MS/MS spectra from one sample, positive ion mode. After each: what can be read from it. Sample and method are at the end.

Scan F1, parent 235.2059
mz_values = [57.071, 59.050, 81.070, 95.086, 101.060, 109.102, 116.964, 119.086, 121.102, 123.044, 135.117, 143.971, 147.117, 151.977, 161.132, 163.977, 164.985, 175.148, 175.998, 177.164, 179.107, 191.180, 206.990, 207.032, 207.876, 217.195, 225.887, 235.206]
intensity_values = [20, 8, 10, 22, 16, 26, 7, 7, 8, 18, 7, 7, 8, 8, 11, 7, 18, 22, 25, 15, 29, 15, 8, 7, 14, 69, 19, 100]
assignment = ["C4H9+ (loss of C12H18O)", "C3H7O+ (loss of C13H20)", "C6H9+ (loss of C10H18O)", "C7H11+ (loss of C9H16O)", "", "C8H13+ (loss of C8H14O)", "", "C9H11+ (loss of C7H16O)", "C9H13+ (loss of C7H14O)", "", "C10H15+ (loss of C6H12O)", "", "C11H15+ (loss of C5H12O)", "", "C12H17+ (loss of C4H10O)", "", "", "C13H19+ (loss of C3H8O)", "", "C13H21+ (loss of C3H6O)", "", "C14H23+ (loss of C2H4O)", "", "", "", "C16H25+ (loss of H2O)", "", "C16H27O+ (precursor)"]
Identity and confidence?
Composition C16H27O+; not identified further. Confidence 0.99. Observed at 242 s.

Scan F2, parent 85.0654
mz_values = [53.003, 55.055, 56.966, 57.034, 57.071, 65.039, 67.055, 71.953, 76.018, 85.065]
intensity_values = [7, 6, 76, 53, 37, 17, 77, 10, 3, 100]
assignment = ["", "C4H7+ (loss of CH2O)", "", "C3H5O+ (loss of C2H4)", "C4H9+ (loss of CO)", "", "C5H7+ (loss of H2O)", "", "", "C5H9O+ (precursor)"]
What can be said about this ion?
C5H9O+; most likely C5H8O as [M+H]+. No structure assigned. Confidence 0.98. Observed at 335 s.
Structure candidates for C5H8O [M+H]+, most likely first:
Cyclopentanone, O=C1CCCC1 0.42
something else 0.58

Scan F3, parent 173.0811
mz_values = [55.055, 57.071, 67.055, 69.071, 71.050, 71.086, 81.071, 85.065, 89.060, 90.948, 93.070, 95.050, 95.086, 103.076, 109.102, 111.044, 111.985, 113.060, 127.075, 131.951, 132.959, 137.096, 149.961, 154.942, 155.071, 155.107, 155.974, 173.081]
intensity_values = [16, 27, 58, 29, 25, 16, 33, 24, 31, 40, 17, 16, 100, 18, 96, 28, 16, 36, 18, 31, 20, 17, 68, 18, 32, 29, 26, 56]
assignment = ["C4H7+ (loss of C4H6O4)", "C4H9+ (loss of C4H4O4)", "C5H7+ (loss of C3H6O4)", "C5H9+ (loss of C3H4O4)", "C4H7O+ (loss of C4H6O3)", "C5H11+ (loss of C3H2O4)", "C6H9+ (loss of C2H4O4)", "C5H9O+ (loss of C3H4O3)", "C4H9O2+ (loss of C4H4O2)", "", "C7H9+ (loss of CH4O4)", "C6H7O+ (loss of C2H6O3)", "C7H11+ (loss of CH2O4)", "C5H11O2+ (loss of C3H2O2)", "", "C6H7O2+ (loss of C2H6O2)", "", "C6H9O2+ (loss of C2H4O2)", "C7H11O2+ (loss of CH2O2)", "", "", "", "", "", "C8H11O3+ (loss of H2O)", "", "", "C8H13O4+ (precursor)"]
What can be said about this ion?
Composition C8H13O4+; not identified further. Possibly formed in the source. Confidence 0.99. Observed at 320 s.

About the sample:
Source: Mus musculus
Mass spectrometer: Q-Exactive
Study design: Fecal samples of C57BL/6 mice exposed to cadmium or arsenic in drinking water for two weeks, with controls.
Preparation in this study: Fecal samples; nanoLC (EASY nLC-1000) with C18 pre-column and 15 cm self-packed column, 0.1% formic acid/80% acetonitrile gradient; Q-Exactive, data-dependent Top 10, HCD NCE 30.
Material: feces
Method: nanoLC Q-Exactive positive DDA
Medium: drinking water
Time: 2 weeks exposure
Strain: C57BL/6
Study: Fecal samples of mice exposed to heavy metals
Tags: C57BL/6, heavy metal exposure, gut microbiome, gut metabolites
